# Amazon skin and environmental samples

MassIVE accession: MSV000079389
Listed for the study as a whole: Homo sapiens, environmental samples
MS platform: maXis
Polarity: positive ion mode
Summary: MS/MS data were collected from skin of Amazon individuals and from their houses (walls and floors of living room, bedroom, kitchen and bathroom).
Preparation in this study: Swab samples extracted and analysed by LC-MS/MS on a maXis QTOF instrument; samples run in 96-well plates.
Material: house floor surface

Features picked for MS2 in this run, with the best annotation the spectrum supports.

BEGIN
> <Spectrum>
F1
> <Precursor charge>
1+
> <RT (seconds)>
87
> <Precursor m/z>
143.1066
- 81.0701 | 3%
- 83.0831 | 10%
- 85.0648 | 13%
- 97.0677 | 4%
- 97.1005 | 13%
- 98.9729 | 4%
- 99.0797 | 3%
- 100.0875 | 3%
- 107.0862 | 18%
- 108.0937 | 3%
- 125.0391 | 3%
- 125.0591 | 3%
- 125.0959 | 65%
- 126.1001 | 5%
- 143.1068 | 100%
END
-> The ion is C8H15O2+. Likely class: Lactones. Confidence 1.00.
Peak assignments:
81.0701: C6H9+ (C2H6O2 lost)
85.0648: C5H9O+ (C3H6O lost)
97.1005: C7H13+ (CH2O2 lost)
99.0797: C6H11O+ (C2H4O lost)
107.0862: C8H11+ (2 H2O lost)
125.0959: C8H13O+ (H2O lost)
143.1068: C8H15O2+ precursor

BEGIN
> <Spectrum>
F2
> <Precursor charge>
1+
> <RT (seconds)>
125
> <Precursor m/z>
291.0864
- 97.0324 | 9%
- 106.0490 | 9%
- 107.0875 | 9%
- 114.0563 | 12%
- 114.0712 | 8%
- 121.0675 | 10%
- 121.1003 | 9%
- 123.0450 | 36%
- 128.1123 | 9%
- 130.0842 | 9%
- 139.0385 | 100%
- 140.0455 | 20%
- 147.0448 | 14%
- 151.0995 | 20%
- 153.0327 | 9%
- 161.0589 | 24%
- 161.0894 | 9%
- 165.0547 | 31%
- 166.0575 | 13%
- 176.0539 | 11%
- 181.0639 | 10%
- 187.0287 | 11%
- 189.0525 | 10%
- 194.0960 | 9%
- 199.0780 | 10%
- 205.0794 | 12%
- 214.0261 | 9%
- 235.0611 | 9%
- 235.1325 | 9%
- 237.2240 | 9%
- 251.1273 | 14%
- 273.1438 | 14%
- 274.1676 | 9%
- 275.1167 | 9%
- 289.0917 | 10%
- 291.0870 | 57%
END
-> The ion is C15H15O6+. Confidence 1.00.
Ranked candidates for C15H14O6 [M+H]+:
0.24 epicatechin, Oc1cc(O)c2c(c1)OC(c1ccc(O)c(O)c1)C(O)C2
0.04 3`,4,4`,5,7-Pentahydroxyflavan, Oc1cc(O)c2c(c1)OC(c1ccc(O)c(O)c1)CC2O
0.72 none of these
Peak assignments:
123.0450: C7H7O2+
139.0385: C7H7O3+
147.0448: C9H7O2+
161.0589: C10H9O2+
165.0547: C9H9O3+
181.0639: C13H9O+
235.0611: C12H11O5+ (C3H4O lost)
291.0870: C15H15O6+ precursor

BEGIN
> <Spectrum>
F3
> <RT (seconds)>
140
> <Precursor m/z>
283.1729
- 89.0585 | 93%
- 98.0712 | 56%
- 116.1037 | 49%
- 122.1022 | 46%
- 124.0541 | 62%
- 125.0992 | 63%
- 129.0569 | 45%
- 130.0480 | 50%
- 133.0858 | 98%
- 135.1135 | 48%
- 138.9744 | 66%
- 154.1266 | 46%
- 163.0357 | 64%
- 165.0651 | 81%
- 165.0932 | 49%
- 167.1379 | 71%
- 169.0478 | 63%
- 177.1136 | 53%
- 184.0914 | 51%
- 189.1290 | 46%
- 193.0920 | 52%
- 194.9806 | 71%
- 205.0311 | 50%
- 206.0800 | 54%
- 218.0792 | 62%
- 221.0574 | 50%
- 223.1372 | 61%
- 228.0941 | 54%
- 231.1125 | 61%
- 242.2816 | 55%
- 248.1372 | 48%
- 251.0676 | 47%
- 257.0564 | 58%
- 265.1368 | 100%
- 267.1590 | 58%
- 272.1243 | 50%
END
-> Unassigned.

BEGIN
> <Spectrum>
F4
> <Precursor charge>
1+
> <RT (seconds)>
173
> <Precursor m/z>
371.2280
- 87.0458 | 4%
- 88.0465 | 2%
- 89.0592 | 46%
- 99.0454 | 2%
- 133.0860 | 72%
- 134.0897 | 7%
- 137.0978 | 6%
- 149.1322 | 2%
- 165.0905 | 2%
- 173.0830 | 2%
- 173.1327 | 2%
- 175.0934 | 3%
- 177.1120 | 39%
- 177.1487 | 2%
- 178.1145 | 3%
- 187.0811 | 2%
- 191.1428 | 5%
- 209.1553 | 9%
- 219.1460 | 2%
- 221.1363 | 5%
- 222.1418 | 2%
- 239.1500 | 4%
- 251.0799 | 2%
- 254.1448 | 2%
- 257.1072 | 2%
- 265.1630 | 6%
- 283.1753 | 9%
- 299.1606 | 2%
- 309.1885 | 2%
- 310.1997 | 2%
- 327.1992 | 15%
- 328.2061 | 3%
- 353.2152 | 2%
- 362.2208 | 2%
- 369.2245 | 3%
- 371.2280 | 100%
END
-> The ion is C16H35O9+. Likely class: Organooxygen compounds. Possibly formed in the source. Confidence 1.00.
Peak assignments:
89.0592: C4H9O2+
133.0860: C6H13O3+
177.1120: C8H17O4+
191.1428: C13H19O+
239.1500: C10H23O6+
265.1630: C12H25O6+
283.1753: C12H27O7+ (C4H8O2 lost)
327.1992: C14H31O8+ (C2H4O lost)

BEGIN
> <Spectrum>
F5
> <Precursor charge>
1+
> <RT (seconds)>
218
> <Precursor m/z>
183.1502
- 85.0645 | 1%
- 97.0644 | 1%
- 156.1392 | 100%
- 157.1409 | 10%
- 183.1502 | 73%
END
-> Ion C10H19N2O+, likely [M+H]+ of C10H18N2O; structure open. Confidence 0.99.
Peak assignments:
156.1392: C9H18NO+ (HCN lost)
183.1502: C10H19N2O+ precursor

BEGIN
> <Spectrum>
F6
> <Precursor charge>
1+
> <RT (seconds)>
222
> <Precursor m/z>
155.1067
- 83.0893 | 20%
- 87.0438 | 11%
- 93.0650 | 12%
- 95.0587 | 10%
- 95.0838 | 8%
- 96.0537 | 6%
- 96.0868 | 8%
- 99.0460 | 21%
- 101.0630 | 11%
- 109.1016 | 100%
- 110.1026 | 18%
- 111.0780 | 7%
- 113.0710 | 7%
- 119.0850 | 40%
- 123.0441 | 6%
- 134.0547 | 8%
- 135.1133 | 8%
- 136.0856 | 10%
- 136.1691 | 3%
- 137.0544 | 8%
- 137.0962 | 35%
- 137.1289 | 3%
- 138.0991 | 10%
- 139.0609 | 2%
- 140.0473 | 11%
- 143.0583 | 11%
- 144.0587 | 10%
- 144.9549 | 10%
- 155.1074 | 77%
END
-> The ion is C9H15O2+. Confidence 1.00.
Ranked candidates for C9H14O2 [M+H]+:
0.23 Octahydrocoumarin, trans-(-)-, O=C1CCC2CCCCC2O1
0.13 Boschnialactone, CC1CCC2CC(=O)OCC12
0.09 6-ethyl-3-ethylideneoxan-2-one, CC=C1CCC(CC)OC1=O
0.55 none of these
Peak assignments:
87.0438: C4H7O2+ (C5H8 lost)
109.1016: C8H13+ (CH2O2 lost)
119.0850: C9H11+ (2 H2O lost)
137.0962: C9H13O+ (H2O lost)
155.1074: C9H15O2+ precursor

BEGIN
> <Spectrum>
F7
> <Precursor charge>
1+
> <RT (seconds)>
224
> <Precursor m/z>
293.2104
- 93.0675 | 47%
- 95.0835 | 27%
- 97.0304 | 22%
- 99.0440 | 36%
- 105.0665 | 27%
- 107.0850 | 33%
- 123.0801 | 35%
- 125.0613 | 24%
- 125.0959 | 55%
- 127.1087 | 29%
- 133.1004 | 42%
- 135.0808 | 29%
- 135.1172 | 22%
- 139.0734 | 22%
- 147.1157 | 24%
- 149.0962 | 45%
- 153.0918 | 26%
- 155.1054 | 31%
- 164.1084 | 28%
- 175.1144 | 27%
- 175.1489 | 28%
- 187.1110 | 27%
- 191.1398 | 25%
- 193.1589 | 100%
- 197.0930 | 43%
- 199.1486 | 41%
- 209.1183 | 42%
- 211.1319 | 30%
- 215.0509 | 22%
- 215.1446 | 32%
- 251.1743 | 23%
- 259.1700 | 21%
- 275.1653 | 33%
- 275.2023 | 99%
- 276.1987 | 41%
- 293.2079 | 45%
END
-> Ion formula probably C18H29O3+. Confidence 0.79.
Peak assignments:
99.0440: C5H7O2+
107.0850: C8H11+
123.0801: C8H11O+
125.0959: C8H13O+
133.1004: C10H13+
135.0808: C9H11O+
135.1172: C10H15+
149.0962: C10H13O+
153.0918: C9H13O2+
175.1489: C13H19+
193.1589: C13H21O+
199.1486: C15H19+ (C3H10O3 lost)
209.1183: C12H17O3+ (C6H12 lost)
211.1319: C12H19O3+ (C6H10 lost)
259.1700: C17H23O2+ (CH6O lost)
275.2023: C18H27O2+ (H2O lost)
293.2079: C18H29O3+ precursor

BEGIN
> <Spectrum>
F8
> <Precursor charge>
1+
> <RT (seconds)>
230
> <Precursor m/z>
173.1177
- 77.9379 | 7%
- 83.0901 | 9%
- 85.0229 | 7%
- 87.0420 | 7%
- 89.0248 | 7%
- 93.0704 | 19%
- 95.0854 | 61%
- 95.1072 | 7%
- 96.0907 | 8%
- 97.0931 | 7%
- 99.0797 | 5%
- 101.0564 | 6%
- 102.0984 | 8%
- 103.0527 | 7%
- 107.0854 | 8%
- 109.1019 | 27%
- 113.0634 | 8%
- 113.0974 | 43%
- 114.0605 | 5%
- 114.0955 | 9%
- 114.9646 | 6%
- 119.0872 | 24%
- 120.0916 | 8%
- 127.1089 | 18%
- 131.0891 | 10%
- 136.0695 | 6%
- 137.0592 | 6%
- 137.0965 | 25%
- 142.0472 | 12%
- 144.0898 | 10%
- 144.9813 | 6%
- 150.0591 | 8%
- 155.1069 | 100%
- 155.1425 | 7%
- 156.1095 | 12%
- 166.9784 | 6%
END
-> Ion C9H17O3+, likely [M+H]+ of C9H16O3; structure open. Confidence 0.90.
Peak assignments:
93.0704: C7H9+ (C2H8O3 lost)
95.0854: C7H11+ (C2H6O3 lost)
99.0797: C6H11O+ (C3H6O2 lost)
107.0854: C8H11+ (CH6O3 lost)
109.1019: C8H13+ (CH2O2 + H2O lost)
137.0965: C9H13O+ (2 H2O lost)
155.1069: C9H15O2+ (H2O lost)

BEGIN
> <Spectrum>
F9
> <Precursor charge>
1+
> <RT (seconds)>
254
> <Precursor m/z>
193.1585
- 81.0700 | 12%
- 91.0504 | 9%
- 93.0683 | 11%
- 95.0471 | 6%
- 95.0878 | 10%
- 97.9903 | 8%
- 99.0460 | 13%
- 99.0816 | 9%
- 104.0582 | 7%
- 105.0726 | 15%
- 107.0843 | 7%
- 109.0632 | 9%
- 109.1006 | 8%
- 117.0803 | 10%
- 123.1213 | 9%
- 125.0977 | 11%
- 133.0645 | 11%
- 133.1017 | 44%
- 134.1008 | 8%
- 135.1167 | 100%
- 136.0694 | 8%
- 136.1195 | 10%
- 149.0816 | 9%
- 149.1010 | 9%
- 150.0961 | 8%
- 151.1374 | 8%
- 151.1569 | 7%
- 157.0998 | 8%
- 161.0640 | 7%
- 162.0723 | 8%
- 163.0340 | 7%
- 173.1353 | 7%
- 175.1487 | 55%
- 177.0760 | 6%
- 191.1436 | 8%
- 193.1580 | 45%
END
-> The ion is C13H21O+. Confidence 0.99.
Ranked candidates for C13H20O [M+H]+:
0.23 beta-ionone, CC(=O)C=CC1=C(C)CCCC1(C)C
0.12 Ionone, CC(=O)C=CC1C(C)=CCCC1(C)C
0.09 pseudoionone, CC(=O)C=CC=C(C)CCC=C(C)C
0.08 Cycloionone, CC1=CC=C2C(C)(C)CCCC2(C)O1
0.04 CC(=O)CCC1=C(C)C=CCC1(C)C
0.44 none of these
Peak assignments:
81.0700: C6H9+
109.1006: C8H13+ (C5H8O lost)
133.1017: C10H13+ (C3H8O lost)
135.1167: C10H15+ (C3H6O lost)
175.1487: C13H19+ (H2O lost)
193.1580: C13H21O+ precursor

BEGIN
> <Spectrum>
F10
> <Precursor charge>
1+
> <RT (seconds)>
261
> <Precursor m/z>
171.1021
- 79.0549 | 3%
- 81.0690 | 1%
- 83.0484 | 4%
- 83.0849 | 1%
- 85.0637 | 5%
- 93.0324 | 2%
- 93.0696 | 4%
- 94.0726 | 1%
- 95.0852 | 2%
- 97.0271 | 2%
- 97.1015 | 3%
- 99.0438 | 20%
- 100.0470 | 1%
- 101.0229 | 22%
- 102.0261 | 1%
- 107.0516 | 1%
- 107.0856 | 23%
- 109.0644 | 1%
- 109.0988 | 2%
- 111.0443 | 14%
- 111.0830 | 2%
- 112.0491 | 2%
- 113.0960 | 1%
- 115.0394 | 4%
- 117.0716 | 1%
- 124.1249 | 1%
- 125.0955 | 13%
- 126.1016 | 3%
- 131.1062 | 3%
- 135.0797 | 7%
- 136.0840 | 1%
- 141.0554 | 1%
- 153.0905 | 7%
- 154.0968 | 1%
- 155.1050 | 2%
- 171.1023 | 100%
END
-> The ion is C9H15O3+. Confidence 1.00.
Peak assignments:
79.0549: C6H7+ (C3H8O3 lost)
81.0690: C6H9+ (C3H6O3 lost)
83.0484: C5H7O+ (C4H8O2 lost)
83.0849: C6H11+ (C3H4O3 lost)
85.0637: C5H9O+ (C4H6O2 lost)
93.0696: C7H9+ (C2H6O3 lost)
95.0852: C7H11+ (C2H4O3 lost)
97.1015: C7H13+ (C2H2O3 lost)
99.0438: C5H7O2+ (C4H8O lost)
101.0229: C4H5O3+ (C5H10 lost)
107.0856: C8H11+ (CH2O2 + H2O lost)
109.0644: C7H9O+ (C2H6O2 lost)
111.0443: C6H7O2+ (C3H8O lost)
113.0960: C7H13O+ (C2H2O2 lost)
115.0394: C5H7O3+ (C4H8 lost)
125.0955: C8H13O+ (CH2O2 lost)
135.0797: C9H11O+ (2 H2O lost)
141.0554: C7H9O3+ (C2H6 lost)
153.0905: C9H13O2+ (H2O lost)
171.1023: C9H15O3+ precursor

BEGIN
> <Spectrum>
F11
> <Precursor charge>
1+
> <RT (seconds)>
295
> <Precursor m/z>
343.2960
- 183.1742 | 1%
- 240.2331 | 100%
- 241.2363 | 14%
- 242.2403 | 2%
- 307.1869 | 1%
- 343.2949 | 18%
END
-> The ion is C19H39N2O3+. Likely class: Carboxylic acids and derivatives. Confidence 1.00.
Peak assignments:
240.2331: C15H30NO+
343.2949: C19H39N2O3+ precursor

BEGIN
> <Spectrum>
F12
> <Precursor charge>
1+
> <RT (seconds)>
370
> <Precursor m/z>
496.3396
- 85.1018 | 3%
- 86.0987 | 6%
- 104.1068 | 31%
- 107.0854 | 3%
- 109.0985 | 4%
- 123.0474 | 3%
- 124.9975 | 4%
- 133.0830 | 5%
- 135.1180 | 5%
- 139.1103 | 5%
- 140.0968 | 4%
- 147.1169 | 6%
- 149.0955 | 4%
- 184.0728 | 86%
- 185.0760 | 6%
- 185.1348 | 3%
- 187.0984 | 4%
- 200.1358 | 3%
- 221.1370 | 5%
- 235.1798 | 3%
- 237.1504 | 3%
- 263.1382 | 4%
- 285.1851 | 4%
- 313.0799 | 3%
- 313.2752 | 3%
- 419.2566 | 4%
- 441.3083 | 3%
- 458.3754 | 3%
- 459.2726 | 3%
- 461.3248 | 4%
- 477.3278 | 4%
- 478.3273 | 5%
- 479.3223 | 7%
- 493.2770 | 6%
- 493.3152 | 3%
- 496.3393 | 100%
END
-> Level 3: LPC 16:0 | C24H50NO7P | [M+H]+.
Peak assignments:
104.1068: C5H14NO+
147.1169: C11H15+
149.0955: C10H13O+
184.0728: C5H15NO4P+
419.2566: C21H40O6P+ (C3H11NO lost)
478.3273: C24H49NO6P+ (H2O lost)
496.3393: C24H51NO7P+ precursor
